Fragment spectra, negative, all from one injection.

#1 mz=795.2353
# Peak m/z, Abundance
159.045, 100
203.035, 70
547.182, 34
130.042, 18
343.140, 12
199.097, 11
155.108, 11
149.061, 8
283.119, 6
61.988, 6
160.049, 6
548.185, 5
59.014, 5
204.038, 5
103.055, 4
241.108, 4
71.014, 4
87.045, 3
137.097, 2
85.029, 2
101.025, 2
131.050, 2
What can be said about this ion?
Ion C36H43O20-, likely [M-H]- of C36H44O20; structure open. Estimated probability 0.97. CE 27.5.

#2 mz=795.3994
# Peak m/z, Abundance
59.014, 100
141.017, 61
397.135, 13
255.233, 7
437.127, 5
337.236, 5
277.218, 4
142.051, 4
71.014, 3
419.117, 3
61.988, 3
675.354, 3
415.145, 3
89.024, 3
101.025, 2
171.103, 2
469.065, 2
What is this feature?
Not annotated. CE 27.5.

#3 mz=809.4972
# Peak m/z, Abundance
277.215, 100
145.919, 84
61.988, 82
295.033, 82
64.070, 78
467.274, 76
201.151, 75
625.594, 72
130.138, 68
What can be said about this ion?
Unassigned. CE 27.5.

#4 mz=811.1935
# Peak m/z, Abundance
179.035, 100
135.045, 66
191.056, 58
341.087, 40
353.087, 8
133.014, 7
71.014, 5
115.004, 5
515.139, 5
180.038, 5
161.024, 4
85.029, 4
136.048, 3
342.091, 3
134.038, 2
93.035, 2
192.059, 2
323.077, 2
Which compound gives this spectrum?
Not annotated. CE 27.5.

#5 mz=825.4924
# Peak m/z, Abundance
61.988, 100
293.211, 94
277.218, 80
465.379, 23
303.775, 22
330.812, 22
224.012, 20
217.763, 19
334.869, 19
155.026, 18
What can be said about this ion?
No annotation. CE 27.5.

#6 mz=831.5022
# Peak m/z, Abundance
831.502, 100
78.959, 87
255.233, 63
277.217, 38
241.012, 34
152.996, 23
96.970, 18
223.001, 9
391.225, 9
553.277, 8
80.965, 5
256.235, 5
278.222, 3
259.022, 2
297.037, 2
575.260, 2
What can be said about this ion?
phosphatidylinositol; PI 16:0_18:3; C43H77O13P; [M-H]-. Chain lengths come from the fragments; sn-positions and double-bond positions are open. CE 27.5.

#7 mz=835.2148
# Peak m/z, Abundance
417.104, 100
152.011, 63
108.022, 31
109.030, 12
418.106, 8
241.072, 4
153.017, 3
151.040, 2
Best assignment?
No confident match or formula. CE 27.5.

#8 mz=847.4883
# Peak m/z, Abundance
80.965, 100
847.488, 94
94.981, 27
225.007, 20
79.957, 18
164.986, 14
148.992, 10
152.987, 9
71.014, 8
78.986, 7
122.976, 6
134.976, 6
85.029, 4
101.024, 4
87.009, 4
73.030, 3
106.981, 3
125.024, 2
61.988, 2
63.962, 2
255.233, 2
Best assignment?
Not annotated. CE 27.5.

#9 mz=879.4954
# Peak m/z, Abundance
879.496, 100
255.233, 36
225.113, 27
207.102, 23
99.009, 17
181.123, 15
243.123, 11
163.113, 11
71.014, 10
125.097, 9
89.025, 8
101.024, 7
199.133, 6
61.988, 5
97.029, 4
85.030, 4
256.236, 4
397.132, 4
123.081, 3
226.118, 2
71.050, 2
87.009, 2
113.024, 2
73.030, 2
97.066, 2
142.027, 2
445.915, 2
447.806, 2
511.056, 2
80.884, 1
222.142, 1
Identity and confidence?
Ion formula C43H75O18-; adduct and structure open. Estimated probability 0.93. CE 27.5.

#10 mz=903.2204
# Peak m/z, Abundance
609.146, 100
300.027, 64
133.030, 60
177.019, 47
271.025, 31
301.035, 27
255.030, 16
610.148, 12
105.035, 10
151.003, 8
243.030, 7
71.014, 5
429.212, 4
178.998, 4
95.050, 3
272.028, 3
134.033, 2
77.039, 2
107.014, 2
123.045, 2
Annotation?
Ion C41H43O23-, likely [M-H]- of C41H44O23; structure open. Class: Flavonoids. Estimated probability 0.95. CE 27.5.

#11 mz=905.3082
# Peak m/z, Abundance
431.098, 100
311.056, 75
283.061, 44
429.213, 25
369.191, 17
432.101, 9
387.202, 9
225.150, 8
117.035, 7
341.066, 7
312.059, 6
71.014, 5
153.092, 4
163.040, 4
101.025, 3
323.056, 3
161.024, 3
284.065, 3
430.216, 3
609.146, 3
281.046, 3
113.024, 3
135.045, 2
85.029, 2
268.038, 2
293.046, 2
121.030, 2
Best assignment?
Unknown. CE 27.5.

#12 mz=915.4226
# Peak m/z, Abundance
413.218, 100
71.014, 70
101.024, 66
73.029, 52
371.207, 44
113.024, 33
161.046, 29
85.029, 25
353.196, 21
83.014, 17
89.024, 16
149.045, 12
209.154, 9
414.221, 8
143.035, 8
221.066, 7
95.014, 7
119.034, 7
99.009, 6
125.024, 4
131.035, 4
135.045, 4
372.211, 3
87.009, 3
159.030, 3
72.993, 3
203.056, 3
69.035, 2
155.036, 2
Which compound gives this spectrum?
Ion formula C44H67O20-; adduct and structure open. Estimated probability 0.92. CE 27.5.

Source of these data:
Organism listed for the study: Ficus carica
MS platform: Q Exactive
Title: Reference metabolome of Ficus carica, several tissues, redundant spectra removed
